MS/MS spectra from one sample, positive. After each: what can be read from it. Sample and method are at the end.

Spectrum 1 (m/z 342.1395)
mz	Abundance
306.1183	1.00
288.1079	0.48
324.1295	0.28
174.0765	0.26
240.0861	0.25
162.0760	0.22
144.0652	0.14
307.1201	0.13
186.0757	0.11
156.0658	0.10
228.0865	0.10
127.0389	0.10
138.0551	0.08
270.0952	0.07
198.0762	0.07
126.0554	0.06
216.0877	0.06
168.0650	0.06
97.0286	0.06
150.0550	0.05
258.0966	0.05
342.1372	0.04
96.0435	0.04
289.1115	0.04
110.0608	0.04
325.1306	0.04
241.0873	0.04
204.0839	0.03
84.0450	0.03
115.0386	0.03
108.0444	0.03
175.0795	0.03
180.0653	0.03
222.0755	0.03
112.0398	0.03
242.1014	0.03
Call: Ion C12H24NO10+, likely [M+H]+ of C12H23NO10; structure open. Eluted at 0.2 min.
Peak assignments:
97.0286: C5H5O2+
126.0554: C6H8NO2+
127.0389: C6H7O3+
138.0551: C7H8NO2+
144.0652: C6H10NO3+
150.0550: C8H8NO2+
156.0658: C7H10NO3+
162.0760: C6H12NO4+
168.0650: C8H10NO3+
174.0765: C7H12NO4+
186.0757: C8H12NO4+
198.0762: C9H12NO4+
216.0877: C9H14NO5+
228.0865: C10H14NO5+
240.0861: C11H14NO5+
258.0966: C11H16NO6+ loss of CH8O4
288.1079: C12H18NO7+ loss of 3 H2O
306.1183: C12H20NO8+ loss of 2 H2O
324.1295: C12H22NO9+ loss of H2O
342.1372: C12H24NO10+ (precursor)

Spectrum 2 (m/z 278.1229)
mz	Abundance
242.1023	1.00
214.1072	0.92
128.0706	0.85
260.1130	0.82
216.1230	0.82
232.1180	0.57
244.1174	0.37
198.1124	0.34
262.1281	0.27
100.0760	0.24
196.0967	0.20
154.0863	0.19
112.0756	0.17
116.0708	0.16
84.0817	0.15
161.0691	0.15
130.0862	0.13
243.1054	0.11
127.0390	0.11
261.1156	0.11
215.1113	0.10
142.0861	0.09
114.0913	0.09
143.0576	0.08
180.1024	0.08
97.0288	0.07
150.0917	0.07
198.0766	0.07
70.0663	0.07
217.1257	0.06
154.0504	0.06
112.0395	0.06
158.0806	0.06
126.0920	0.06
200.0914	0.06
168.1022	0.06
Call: Ion C11H20NO7+, likely [M+H]+ of C11H19NO7; structure open. Class: Carboxylic acids and derivatives. Eluted at 0.3 min.
Peak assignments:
84.0817: C5H10N+
97.0288: C5H5O2+
100.0760: C5H10NO+
112.0395: C5H6NO2+
112.0756: C6H10NO+
114.0913: C6H12NO+
116.0708: C5H10NO2+
126.0920: C7H12NO+
127.0390: C6H7O3+
128.0706: C6H10NO2+
130.0862: C6H12NO2+
142.0861: C7H12NO2+
150.0917: C9H12NO+
154.0863: C8H12NO2+
158.0806: C7H12NO3+
168.1022: C9H14NO2+
180.1024: C10H14NO2+ loss of CH6O5
196.0967: C10H14NO3+ loss of CH6O4
198.0766: C9H12NO4+ loss of C2H8O3
198.1124: C10H16NO3+ loss of CH4O4
200.0914: C9H14NO4+ loss of C2H6O3
214.1072: C10H16NO4+ loss of CH2O2 + H2O
216.1230: C10H18NO4+ loss of CH2O3
232.1180: C10H18NO5+ loss of CH2O2
242.1023: C11H16NO5+ loss of 2 H2O
260.1130: C11H18NO6+ loss of H2O
Ranked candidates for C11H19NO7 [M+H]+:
O=C(CN1CCCC1C(=O)O)C(O)C(O)C(O)CO, p=0.25
O=C(O)C1CCCN1CC1(O)OCC(O)C(O)C1O, p=0.12
N-(1-Deoxy-1-fructosyl)proline, O=C(O)C1CCCN1CC1(O)OC(CO)C(O)C1O, p=0.07
O=C(O)C1CCCN1C1C(O)OC(CO)C(O)C1O, p=0.05
something else, p=0.51

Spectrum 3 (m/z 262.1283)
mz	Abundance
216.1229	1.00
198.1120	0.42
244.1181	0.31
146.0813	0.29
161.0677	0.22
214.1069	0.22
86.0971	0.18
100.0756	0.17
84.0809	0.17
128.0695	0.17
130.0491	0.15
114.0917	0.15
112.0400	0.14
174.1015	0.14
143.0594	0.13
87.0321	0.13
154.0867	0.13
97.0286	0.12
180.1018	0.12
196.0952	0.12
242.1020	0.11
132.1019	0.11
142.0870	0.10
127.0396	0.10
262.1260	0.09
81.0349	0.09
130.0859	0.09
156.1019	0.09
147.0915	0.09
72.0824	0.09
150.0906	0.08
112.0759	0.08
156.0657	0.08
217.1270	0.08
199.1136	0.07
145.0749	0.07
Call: Composition C11H20NO6+; not identified further. Class: Carboxylic acids and derivatives. Eluted at 0.3 min.
Peak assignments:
84.0809: C5H10N+
86.0971: C5H12N+
97.0286: C5H5O2+
100.0756: C5H10NO+
112.0400: C5H6NO2+
112.0759: C6H10NO+
114.0917: C6H12NO+
127.0396: C6H7O3+
130.0491: C5H8NO3+
130.0859: C6H12NO2+
132.1019: C6H14NO2+
142.0870: C7H12NO2+
146.0813: C6H12NO3+
150.0906: C9H12NO+
154.0867: C8H12NO2+
156.0657: C7H10NO3+
156.1019: C8H14NO2+
180.1018: C10H14NO2+ loss of CH6O4
198.1120: C10H16NO3+ loss of CH2O2 + H2O
214.1069: C10H16NO4+ loss of CH4O2
216.1229: C10H18NO4+ loss of CH2O2
244.1181: C11H18NO5+ loss of H2O
262.1260: C11H20NO6+ (precursor)

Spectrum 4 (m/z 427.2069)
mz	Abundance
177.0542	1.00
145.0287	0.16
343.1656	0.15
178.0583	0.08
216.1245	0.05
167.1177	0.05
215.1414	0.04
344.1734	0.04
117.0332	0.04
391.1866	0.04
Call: Ion C20H31N2O8+, likely [M+H]+ of C20H30N2O8; structure open. Class: Cinnamic acids and derivatives. Eluted at 2.0 min.
Peak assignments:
117.0332: C8H5O+
145.0287: C9H5O2+
167.1177: C9H15N2O+
177.0542: C10H9O3+
343.1656: C19H23N2O4+ loss of CH8O4
Ranked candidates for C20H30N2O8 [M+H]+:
COc1cc(C=CC(=O)NCCCCNCC(=O)C(O)C(O)C(O)CO)ccc1O (in silico), p=0.21
something else, p=0.79

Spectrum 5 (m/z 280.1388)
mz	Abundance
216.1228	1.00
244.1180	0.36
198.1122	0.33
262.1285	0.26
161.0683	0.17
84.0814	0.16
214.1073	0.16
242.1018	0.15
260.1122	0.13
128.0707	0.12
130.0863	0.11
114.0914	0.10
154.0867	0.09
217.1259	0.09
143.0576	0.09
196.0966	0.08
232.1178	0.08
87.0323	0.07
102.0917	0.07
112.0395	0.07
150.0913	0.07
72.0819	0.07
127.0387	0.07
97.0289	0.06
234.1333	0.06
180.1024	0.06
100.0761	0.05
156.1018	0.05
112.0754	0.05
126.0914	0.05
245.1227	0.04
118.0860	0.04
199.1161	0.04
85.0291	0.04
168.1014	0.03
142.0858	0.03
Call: Ion C11H22NO7+, likely [M+H]+ of C11H21NO7; structure open. Class: Carboxylic acids and derivatives. Eluted at 0.3 min.
Peak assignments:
84.0814: C5H10N+
97.0289: C5H5O2+
100.0761: C5H10NO+
102.0917: C5H12NO+
112.0395: C5H6NO2+
112.0754: C6H10NO+
114.0914: C6H12NO+
126.0914: C7H12NO+
127.0387: C6H7O3+
128.0707: C6H10NO2+
130.0863: C6H12NO2+
150.0913: C9H12NO+
154.0867: C8H12NO2+
156.1018: C8H14NO2+
180.1024: C10H14NO2+
196.0966: C10H14NO3+ loss of CH8O4
198.1122: C10H16NO3+ loss of CH6O4
214.1073: C10H16NO4+ loss of CH6O3
216.1228: C10H18NO4+ loss of CH2O2 + H2O
232.1178: C10H18NO5+ loss of CH4O2
234.1333: C10H20NO5+ loss of CH2O2
244.1180: C11H18NO5+ loss of 2 H2O
262.1285: C11H20NO6+ loss of H2O
Ranked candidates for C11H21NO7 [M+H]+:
CC(C)C(NCC(=O)C(O)C(O)C(O)CO)C(=O)O, p=0.22
N-(1-Deoxy-1-fructosyl)valine, CC(C)C(NCC1(O)OC(CO)C(O)C1O)C(=O)O, p=0.20
N-(1-deoxy-fructopyranos-1-yl)-valine betaine, CC(C)C(NCC1(O)OCC(O)C(O)C1O)C(=O)O, p=0.19
CC(C)C(NC(C=O)C(O)C(O)C(O)CO)C(=O)O, p=0.08
something else, p=0.31

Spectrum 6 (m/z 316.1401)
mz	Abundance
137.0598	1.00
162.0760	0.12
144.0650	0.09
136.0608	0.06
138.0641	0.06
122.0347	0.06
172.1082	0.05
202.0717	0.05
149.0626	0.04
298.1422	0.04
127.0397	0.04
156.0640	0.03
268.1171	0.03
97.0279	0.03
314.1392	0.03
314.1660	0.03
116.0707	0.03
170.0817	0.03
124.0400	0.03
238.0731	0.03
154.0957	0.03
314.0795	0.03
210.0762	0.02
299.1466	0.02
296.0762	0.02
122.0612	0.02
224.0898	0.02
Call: Ion C14H22NO7+, likely [M+H]+ of C14H21NO7; structure open. Class: Phenols. Eluted at 0.4 min.
Peak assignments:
136.0608: C4H10NO4+
137.0598: C8H9O2+
144.0650: C6H10NO3+
162.0760: C6H12NO4+
202.0717: C8H12NO5+
Ranked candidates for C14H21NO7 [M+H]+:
COc1cc(CNC(C=O)C(O)C(O)C(O)CO)ccc1O, p=0.30
COc1ccc(CNC(C=O)C(O)C(O)C(O)CO)cc1O (in silico), p=0.05
something else, p=0.65

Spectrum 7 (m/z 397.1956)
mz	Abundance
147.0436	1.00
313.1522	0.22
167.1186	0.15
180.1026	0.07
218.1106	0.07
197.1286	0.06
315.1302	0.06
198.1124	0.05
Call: Ion C19H29N2O7+, likely [M+H]+ of C19H28N2O7; structure open. Class: Cinnamic acids and derivatives. Eluted at 1.5 min.
Peak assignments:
147.0436: C9H7O2+
167.1186: C9H15N2O+
180.1026: C10H14NO2+
197.1286: C10H17N2O2+
198.1124: C10H16NO3+
313.1522: C15H23NO6+•
Ranked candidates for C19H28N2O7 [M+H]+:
O=C(C=Cc1ccc(O)cc1)NCCCCNCC(=O)C(O)C(O)C(O)CO (in silico), p=0.22
something else, p=0.78

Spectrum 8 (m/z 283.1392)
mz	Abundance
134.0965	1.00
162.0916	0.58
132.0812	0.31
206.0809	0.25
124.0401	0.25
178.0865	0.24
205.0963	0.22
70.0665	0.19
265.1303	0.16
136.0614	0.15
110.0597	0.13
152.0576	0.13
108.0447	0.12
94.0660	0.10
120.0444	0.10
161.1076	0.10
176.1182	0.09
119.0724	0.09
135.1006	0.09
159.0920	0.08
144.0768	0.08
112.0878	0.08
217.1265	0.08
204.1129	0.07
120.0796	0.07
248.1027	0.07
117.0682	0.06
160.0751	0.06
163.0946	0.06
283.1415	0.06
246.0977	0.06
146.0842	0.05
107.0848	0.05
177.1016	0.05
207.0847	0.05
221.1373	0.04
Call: Ion C12H19N4O4+, likely [M+H]+ of C12H18N4O4; structure open. Class: Carboxylic acids and derivatives. Eluted at 0.4 min.
Peak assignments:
94.0660: C6H8N+
107.0848: C8H11+
108.0447: C6H6NO+
110.0597: C6H8NO+
112.0878: C5H10N3+
120.0444: C7H6NO+
124.0401: C6H6NO2+
132.0812: C9H10N+
134.0965: C9H12N+
136.0614: C4H10NO4+
144.0768: C5H10N3O2+
152.0576: C7H8N2O2+•
159.0920: C10H11N2+
160.0751: C10H10NO+
161.1076: C10H13N2+
162.0916: C10H12NO+
176.1182: C10H14N3+
177.1016: C10H13N2O+
178.0865: C10H12NO2+
204.1129: C11H14N3O+ loss of CH5NO3
206.0809: C11H12NO3+ loss of CH7N3O
248.1027: C12H14N3O3+ loss of H2O + NH3
265.1303: C12H17N4O3+ loss of H2O
283.1415: C12H19N4O4+ (precursor)

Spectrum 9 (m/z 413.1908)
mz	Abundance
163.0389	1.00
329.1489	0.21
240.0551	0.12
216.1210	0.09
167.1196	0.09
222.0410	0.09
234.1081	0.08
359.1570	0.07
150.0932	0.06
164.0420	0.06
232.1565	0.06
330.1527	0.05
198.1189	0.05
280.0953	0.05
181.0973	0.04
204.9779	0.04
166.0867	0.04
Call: Ion C19H29N2O8+, likely [M+H]+ of C19H28N2O8; structure open. Class: Cinnamic acids and derivatives. Eluted at 0.5 min.
Peak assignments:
163.0389: C9H7O3+
166.0867: C9H12NO2+
181.0973: C9H13N2O2+
222.0410: C10H8NO5+
329.1489: C18H21N2O4+ loss of CH8O4
Ranked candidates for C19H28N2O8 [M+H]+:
O=C(C=Cc1ccc(O)c(O)c1)NCCCCNCC(=O)C(O)C(O)C(O)CO (in silico), p=0.18
something else, p=0.82

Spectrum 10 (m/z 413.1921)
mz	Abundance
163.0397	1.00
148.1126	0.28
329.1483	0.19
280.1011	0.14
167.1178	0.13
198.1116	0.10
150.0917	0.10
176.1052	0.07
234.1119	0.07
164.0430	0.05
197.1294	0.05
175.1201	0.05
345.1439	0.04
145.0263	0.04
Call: Ion C19H29N2O8+, likely [M+H]+ of C19H28N2O8; structure open. Class: Cinnamic acids and derivatives. Eluted at 1.6 min.
Peak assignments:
148.1126: C10H14N+
150.0917: C9H12NO+
163.0397: C9H7O3+
167.1178: C9H15N2O+
197.1294: C10H17N2O2+
234.1119: C13H16NO3+
329.1483: C15H23NO7+•
345.1439: C18H21N2O5+ loss of CH8O3
Ranked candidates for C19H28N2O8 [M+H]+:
O=C(C=Cc1ccc(O)c(O)c1)NCCCCNCC(=O)C(O)C(O)C(O)CO (in silico), p=0.18
something else, p=0.82

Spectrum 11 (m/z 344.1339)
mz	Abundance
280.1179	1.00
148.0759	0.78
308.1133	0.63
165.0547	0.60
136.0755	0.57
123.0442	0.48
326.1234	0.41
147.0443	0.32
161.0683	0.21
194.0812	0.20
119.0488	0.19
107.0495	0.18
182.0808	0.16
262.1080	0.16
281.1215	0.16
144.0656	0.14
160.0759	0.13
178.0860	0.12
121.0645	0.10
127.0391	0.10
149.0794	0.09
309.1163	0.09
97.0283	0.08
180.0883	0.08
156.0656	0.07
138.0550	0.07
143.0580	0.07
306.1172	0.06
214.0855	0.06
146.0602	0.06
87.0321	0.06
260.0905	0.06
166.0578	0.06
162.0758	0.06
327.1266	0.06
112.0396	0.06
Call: Composition C15H22NO8+; not identified further. Class: Carboxylic acids and derivatives. Eluted at 0.3 min.
Peak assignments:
97.0283: C5H5O2+
107.0495: C7H7O+
112.0396: C5H6NO2+
119.0488: C8H7O+
121.0645: C8H9O+
123.0442: C7H7O2+
127.0391: C6H7O3+
136.0755: C8H10NO+
138.0550: C7H8NO2+
144.0656: C6H10NO3+
146.0602: C9H8NO+
147.0443: C9H7O2+
148.0759: C9H10NO+
156.0656: C7H10NO3+
160.0759: C10H10NO+
162.0758: C6H12NO4+
165.0547: C9H9O3+
178.0860: C10H12NO2+
182.0808: C9H12NO3+
194.0812: C10H12NO3+
262.1080: C14H16NO4+ loss of CH6O4
280.1179: C14H18NO5+ loss of CH2O2 + H2O
308.1133: C15H18NO6+ loss of 2 H2O
326.1234: C15H20NO7+ loss of H2O

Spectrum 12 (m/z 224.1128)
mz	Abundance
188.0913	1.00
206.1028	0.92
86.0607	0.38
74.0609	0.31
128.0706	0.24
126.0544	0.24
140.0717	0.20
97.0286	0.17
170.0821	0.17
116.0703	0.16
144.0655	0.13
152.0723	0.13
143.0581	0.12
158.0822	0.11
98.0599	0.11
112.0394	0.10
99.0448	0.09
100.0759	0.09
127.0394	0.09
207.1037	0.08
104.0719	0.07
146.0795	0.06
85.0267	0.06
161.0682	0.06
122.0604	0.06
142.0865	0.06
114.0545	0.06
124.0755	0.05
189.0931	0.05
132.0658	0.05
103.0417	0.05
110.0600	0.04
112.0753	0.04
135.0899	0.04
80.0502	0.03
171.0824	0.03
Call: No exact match. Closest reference: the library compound, CC(NC(C=O)C(O)C(O)C(O)CO)C(O)O ([M+H]+ 254.1234), shifted by -30.0106 (-CH2O). That gives C8H17NO6 ([M+H]+). The link is tentative. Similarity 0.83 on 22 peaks. Eluted at 0.2 min.
Peak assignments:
74.0609: C3H8NO+
80.0502: C5H6N+
86.0607: C4H8NO+
97.0286: C5H5O2+
98.0599: C5H8NO+
99.0448: C5H7O2+
100.0759: C5H10NO+
110.0600: C6H8NO+
112.0753: C6H10NO+
116.0703: C5H10NO2+
122.0604: C7H8NO+
124.0755: C7H10NO+
126.0544: C6H8NO2+ loss of C2H10O4
127.0394: C6H7O3+ loss of C2H11NO3
128.0706: C6H10NO2+ loss of C2H8O4
132.0658: C5H10NO3+ loss of C3H8O3
140.0717: C7H10NO2+ loss of CH8O4
142.0865: C7H12NO2+ loss of CH6O4
144.0655: C6H10NO3+ loss of C2H8O3
158.0822: C7H12NO3+ loss of CH6O3
170.0821: C8H12NO3+ loss of 3 H2O
188.0913: C8H14NO4+ loss of 2 H2O
206.1028: C8H16NO5+ loss of H2O

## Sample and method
Source given for the study: food metagenome
MS platform: maXis
Preparation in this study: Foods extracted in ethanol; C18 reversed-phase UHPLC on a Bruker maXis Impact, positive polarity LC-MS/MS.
Run details: method: C18 RP-UHPLC, positive mode, maXis Impact; material: food; dose: 10x dilution; extract: ethanol
Study: FOOD Project - Plate 1
Repository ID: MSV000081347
